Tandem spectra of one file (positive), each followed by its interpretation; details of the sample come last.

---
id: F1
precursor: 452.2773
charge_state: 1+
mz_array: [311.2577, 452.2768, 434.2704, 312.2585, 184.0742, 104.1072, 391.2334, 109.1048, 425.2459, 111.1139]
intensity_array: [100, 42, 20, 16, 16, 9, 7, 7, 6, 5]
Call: Composition C21H43NO7P+; not identified further. Likely class: Glycerophospholipids. (p = 0.99). It comes off at 6.6 min.
Fragment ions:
  452.2768 precursor
  311.2577 C19H35O3+
  104.1072 C5H14NO+

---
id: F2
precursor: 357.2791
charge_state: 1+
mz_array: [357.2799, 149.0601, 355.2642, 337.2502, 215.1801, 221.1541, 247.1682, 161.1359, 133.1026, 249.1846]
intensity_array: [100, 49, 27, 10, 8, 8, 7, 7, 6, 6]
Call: Composition C24H37O2+; not identified further. (p = 0.96). It comes off at 6.5 min.
Fragment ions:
  357.2799 precursor
  249.1846 C16H25O2+
  247.1682 C16H23O2+
  221.1541 C14H21O2+
  215.1801 C16H23+
  149.0601 C9H9O2+

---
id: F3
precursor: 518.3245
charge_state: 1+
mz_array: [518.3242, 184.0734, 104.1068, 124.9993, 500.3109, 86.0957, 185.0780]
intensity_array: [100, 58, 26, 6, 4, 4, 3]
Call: LPC 18:3, C26H48NO7P, [M+H]+; lysophosphatidylcholine by its class-specific fragments. It comes off at 6.6 min.
Fragment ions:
  518.3242 precursor
  184.0734 C5H15NO4P+
  124.9993 C2H6O4P+
  104.1068 C5H14NO+
  86.0957 C5H12N+

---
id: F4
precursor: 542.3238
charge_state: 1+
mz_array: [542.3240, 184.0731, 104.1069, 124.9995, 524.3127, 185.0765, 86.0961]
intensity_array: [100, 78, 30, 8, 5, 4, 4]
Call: [M+H]+ of LPC 20:5, C28H48NO7P (rule-based lipid annotation). The chain is known only by its carbons and double bonds. It comes off at 6.6 min.
Fragment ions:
  542.3240 precursor
  524.3127 C28H47NO6P+ (H2O lost)
  184.0731 C5H15NO4P+
  124.9995 C2H6O4P+
  104.1069 C5H14NO+
  86.0961 C5H12N+

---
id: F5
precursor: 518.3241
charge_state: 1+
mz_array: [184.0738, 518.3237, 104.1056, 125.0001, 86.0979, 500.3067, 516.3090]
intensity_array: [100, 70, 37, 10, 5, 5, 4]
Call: Fragments are those of a lysophosphatidylcholine. Mass fits LPC 18:3, C26H48NO7P, as [M+H]+. Double-bond position and branching are not determined. It comes off at 6.6 min.
Fragment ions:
  518.3237 precursor
  184.0738 C5H15NO4P+
  125.0001 C2H6O4P+

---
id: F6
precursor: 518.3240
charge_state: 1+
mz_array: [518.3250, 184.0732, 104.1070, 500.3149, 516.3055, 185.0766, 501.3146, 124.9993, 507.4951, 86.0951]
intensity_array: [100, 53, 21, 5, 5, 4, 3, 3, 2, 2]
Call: Fragments are those of a lysophosphatidylcholine. Mass fits LPC 18:3, C26H48NO7P, as [M+H]+. It comes off at 6.7 min.
Fragment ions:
  518.3250 precursor
  500.3149 C26H47NO6P+ (H2O lost)
  184.0732 C5H15NO4P+
  124.9993 C2H6O4P+
  104.1070 C5H14NO+

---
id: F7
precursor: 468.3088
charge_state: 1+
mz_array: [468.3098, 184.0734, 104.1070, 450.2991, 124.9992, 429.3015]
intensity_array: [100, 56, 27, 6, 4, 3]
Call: Lipid: LPC 14:0 (C22H46NO7P, [M+H]+). It comes off at 6.4 min.
Fragment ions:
  468.3098 precursor
  450.2991 C22H45NO6P+ (H2O lost)
  184.0734 C5H15NO4P+
  124.9992 C2H6O4P+
  104.1070 C5H14NO+

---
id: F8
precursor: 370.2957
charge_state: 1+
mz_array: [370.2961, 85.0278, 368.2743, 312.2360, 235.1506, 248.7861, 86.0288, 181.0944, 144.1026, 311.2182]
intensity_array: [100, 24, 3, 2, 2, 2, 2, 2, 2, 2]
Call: Composition C21H40NO4+; not identified further. (p = 0.97). It comes off at 6.3 min.
Fragment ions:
  370.2961 precursor
  144.1026 C7H14NO2+
  85.0278 C4H5O2+

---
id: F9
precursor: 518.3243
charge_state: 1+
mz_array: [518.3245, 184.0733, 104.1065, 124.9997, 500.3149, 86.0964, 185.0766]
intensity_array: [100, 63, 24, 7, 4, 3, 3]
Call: lysophosphatidylcholine; LPC 18:3; C26H48NO7P; [M+H]+. The chain is known only by its carbons and double bonds. It comes off at 6.6 min.
Fragment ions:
  518.3245 precursor
  500.3149 C26H47NO6P+ (H2O lost)
  184.0733 C5H15NO4P+
  124.9997 C2H6O4P+
  104.1065 C5H14NO+
  86.0964 C5H12N+

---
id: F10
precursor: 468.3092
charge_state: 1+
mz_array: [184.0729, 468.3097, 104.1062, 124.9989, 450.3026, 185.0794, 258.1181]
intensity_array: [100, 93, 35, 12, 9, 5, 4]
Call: Lipid: LPC 14:0 (C22H46NO7P, [M+H]+). It comes off at 6.5 min.
Fragment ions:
  468.3097 precursor
  184.0729 C5H15NO4P+
  124.9989 C2H6O4P+
  104.1062 C5H14NO+

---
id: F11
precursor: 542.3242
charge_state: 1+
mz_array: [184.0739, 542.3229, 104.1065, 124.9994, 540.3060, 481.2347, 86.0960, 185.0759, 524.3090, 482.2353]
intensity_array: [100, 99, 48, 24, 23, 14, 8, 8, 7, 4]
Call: Level 3: LPC 20:5 | C28H48NO7P | [M+H]+. Double-bond position and branching are not determined. It comes off at 6.6 min.
Fragment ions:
  542.3229 precursor
  184.0739 C5H15NO4P+
  124.9994 C2H6O4P+
  104.1065 C5H14NO+
  86.0960 C5H12N+

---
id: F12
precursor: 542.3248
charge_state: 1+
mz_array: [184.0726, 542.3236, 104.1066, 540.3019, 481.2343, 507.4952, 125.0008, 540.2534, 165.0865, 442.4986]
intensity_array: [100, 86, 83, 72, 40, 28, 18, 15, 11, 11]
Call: Fragments are those of a lysophosphatidylcholine. Mass fits LPC 20:5, C28H48NO7P, as [M+H]+. Double-bond position and branching are not determined. It comes off at 6.7 min.
Fragment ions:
  542.3236 precursor
  184.0726 C5H15NO4P+
  104.1066 C5H14NO+

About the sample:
Organism: Homo sapiens
Instrument: maXis 4G
Preparation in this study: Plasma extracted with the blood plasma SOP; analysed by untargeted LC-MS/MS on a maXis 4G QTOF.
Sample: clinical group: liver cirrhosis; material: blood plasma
Dataset: Nobel twin study blood plasma
Tags: blood, serum, twins, NAFLD, Cirrhosis
